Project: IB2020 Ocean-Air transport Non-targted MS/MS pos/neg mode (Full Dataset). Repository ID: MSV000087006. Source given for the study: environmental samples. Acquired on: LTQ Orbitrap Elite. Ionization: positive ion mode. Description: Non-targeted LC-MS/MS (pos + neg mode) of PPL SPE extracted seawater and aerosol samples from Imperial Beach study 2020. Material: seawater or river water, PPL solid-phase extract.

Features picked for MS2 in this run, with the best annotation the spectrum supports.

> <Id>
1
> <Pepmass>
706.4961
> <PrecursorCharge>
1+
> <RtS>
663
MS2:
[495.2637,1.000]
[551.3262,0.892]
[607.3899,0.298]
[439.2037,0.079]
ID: Unassigned.

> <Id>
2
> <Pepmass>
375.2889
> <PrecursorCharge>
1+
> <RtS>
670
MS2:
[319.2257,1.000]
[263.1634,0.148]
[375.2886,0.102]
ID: Composition C24H39O3+; not identified further. (p = 0.98).
Peaks:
375.2886 = C24H39O3+ (precursor)
319.2257 = C20H31O3+ loss of C4H8
263.1634 = C16H23O3+

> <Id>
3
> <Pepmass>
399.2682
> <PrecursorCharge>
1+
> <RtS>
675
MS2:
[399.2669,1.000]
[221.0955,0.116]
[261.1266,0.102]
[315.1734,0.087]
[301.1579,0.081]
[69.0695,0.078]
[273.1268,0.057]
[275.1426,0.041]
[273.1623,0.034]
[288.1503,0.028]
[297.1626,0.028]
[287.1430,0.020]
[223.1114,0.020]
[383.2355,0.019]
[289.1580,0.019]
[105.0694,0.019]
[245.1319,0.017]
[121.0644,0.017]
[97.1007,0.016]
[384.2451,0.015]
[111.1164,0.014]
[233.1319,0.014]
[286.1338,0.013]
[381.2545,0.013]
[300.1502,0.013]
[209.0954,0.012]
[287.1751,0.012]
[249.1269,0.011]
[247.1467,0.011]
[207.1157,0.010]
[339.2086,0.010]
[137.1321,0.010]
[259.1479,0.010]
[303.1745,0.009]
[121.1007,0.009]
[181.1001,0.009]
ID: Precursor ion composition C29H35O+; no structure assigned.
Peaks:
399.2669 = C29H35O+ (precursor)
383.2355 = C28H31O+ loss of CH4
339.2086 = C26H27+ loss of C3H8O
315.1734 = C23H23O+ loss of C6H12
301.1579 = C22H21O+ loss of C7H14
300.1502 = C22H20O+•
297.1626 = C23H21+
289.1580 = C21H21O+
288.1503 = C21H20O+•
286.1338 = C21H18O+•
275.1426 = C20H19O+
273.1623 = C21H21+
273.1268 = C20H17O+
261.1266 = C19H17O+
259.1479 = C20H19+
249.1269 = C18H17O+
247.1467 = C19H19+
245.1319 = C19H17+
233.1319 = C18H17+
223.1114 = C16H15O+
221.0955 = C16H13O+
209.0954 = C15H13O+
207.1157 = C16H15+
181.1001 = C14H13+
137.1321 = C10H17+
121.1007 = C9H13+
121.0644 = C8H9O+
111.1164 = C8H15+
105.0694 = C8H9+
97.1007 = C7H13+
69.0695 = C5H9+

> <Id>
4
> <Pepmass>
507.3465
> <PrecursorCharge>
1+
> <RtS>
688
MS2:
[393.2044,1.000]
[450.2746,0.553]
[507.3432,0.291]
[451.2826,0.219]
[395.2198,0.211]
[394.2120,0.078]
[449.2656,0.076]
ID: Formula only (level 4): ion C33H47O4+; adduct uncertain.
Peaks:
507.3432 = C33H47O4+ (precursor)
451.2826 = C29H39O4+ loss of C4H8
450.2746 = C29H38O4+•
449.2656 = C29H37O4+ loss of C4H10
395.2198 = C25H31O4+
393.2044 = C25H29O4+
